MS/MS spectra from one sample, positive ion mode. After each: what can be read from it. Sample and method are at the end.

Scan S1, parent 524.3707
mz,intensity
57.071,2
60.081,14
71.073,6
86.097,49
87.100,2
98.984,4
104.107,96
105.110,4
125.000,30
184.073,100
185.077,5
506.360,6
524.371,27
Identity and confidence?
Level 3: LPC 18:0 | C26H54NO7P | [M+H]+. Retention time: 3.0 min.
Peak formulas, by exact mass: 60.081 C3H10N+; 86.097 C5H12N+; 104.107 C5H14NO+; 125.000 C2H6O4P+; 184.073 C5H15NO4P+; 506.360 C26H53NO6P+ (loss of H2O); 524.371 precursor

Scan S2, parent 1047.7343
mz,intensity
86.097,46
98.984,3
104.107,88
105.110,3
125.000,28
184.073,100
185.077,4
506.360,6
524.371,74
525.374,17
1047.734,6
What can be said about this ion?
The ion is C52H109N2O14P2+. Estimated probability 0.99. Retention time: 3.1 min.
Peak formulas, by exact mass: 86.097 C5H12N+; 104.107 C5H14NO+; 125.000 C2H6O4P+; 184.073 C5H15NO4P+; 506.360 C26H53NO6P+; 1047.734 precursor

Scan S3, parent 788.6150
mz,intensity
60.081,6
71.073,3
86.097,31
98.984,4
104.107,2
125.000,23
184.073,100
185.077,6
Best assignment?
PC 36:1, C44H86NO8P, [M+H]+; phosphatidylcholine by its class-specific fragments. Only the total of carbons and double bonds is known. Retention time: 3.1 min.
Peak formulas, by exact mass: 60.081 C3H10N+; 86.097 C5H12N+; 125.000 C2H6O4P+; 184.073 C5H15NO4P+

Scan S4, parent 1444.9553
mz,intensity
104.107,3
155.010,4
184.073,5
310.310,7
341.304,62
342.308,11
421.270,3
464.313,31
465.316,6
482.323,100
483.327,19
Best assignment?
No confident match or formula. Retention time: 3.1 min.

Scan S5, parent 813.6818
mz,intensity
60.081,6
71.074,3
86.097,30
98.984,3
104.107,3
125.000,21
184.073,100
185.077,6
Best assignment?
sphingomyelin; SM 42:2;O2; C47H93N2O6P; [M+H]+. Retention time: 3.1 min.
Peak formulas, by exact mass: 60.081 C3H10N+; 86.097 C5H12N+; 125.000 C2H6O4P+; 184.073 C5H15NO4P+

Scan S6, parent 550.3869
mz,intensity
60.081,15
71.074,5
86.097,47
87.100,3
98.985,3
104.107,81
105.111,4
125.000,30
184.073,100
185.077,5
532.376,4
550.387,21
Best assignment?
lysophosphatidylcholine; LPC 20:1; C28H56NO7P; [M+H]+. Retention time: 3.1 min.
Peak formulas, by exact mass: 60.081 C3H10N+; 86.097 C5H12N+; 104.107 C5H14NO+; 125.000 C2H6O4P+; 184.073 C5H15NO4P+; 532.376 C28H55NO6P+ (loss of H2O); 550.387 precursor

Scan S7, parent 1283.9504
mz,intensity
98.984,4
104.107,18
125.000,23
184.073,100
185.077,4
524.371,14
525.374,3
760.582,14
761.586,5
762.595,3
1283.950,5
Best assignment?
Unassigned. Retention time: 3.1 min.

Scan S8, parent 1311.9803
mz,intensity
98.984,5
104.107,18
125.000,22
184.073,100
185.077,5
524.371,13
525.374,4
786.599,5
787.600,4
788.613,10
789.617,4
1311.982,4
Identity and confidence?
No confident match or formula. Retention time: 3.1 min.

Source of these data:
Organism or sample type: Mus musculus
Mass spectrometer: Q Exactive Plus
Sample: intestine segment position: A; time: 10 days of treatment; health: uninfected; treatment: none (uninfected); material: large intestine tissue
Data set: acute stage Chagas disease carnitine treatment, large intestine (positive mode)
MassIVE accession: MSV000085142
